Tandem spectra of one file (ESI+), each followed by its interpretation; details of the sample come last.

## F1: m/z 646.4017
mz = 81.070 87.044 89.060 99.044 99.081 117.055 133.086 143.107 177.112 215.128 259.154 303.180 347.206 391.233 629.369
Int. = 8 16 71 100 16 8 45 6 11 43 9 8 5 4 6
annotation = [C6H9+] [C4H7O2+] [C4H9O2+] [C5H7O2+] [C6H11O+] [C5H9O3+] - [C8H15O2+] [C8H17O4+] [C11H19O4+] [C13H23O5+] [C15H27O6+] [C17H31O7+] - -
Interpretation: Ion C29H60NO14+, likely [M+NH4]+ of C29H56O14; structure open. Estimated probability 0.97. It comes off at 6.8 min.
Possible structures for C29H56O14 [M+NH4]+ (probability): C#CCOCCOCCOCCOCCOCCOCCOCCOCCOCCOCCOCCOCCOCCO (0.21) | not listed (0.79)

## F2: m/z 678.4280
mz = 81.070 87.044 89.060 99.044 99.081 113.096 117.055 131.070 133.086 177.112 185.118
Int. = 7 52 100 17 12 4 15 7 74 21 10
annotation = [C6H9+] [C4H7O2+] [C4H9O2+] [C5H7O2+] [C6H11O+] [C7H13O+] [C5H9O3+] [C6H11O3+] - [C8H17O4+] [C10H17O3+]
Interpretation: Ion C30H64NO15+, likely [M+NH4]+ of C30H60O15; structure open. Estimated probability 0.98. It comes off at 6.7 min.

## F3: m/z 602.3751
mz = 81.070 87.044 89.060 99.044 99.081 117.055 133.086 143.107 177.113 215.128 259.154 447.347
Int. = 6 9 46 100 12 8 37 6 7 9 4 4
annotation = [C6H9+] [C4H7O2+] [C4H9O2+] [C5H7O2+] [C6H11O+] [C5H9O3+] - [C8H15O2+] [C8H17O4+] [C11H19O4+] [C13H23O5+] -
Interpretation: Ion C27H56NO13+, likely [M+NH4]+ of C27H52O13; structure open. Estimated probability 0.97. It comes off at 6.7 min.

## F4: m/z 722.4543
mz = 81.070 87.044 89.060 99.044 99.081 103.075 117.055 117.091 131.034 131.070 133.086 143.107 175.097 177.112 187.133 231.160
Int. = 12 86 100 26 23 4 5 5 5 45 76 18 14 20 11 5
annotation = [C6H9+] [C4H7O2+] [C4H9O2+] [C5H7O2+] [C6H11O+] [C5H11O2+] [C5H9O3+] [C6H13O2+] [C5H7O4+] [C6H11O3+] - [C8H15O2+] [C8H15O4+] [C8H17O4+] [C10H19O3+] [C12H23O4+]
Interpretation: Ion C32H68NO16+, likely [M+NH4]+ of C32H64O16; structure open. Estimated probability 0.98. It comes off at 6.6 min.

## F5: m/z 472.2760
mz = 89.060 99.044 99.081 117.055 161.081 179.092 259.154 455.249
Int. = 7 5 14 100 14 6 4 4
annotation = [C4H9O2+] [C5H7O2+] [C6H11O+] [C5H9O3+] [C7H13O4+] [C7H15O5+] [C13H23O5+] [C20H39O11+ loss of NH3]
Interpretation: Ion C20H42NO11+, likely [M+NH4]+ of C20H38O11; structure open. Estimated probability 0.96. It comes off at 6.6 min.

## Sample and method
Source given for the study: environmental samples
MS platform: Q Exactive
Extract: solid-phase extraction (PPL)
Setting: coral reef, Moorea
Material: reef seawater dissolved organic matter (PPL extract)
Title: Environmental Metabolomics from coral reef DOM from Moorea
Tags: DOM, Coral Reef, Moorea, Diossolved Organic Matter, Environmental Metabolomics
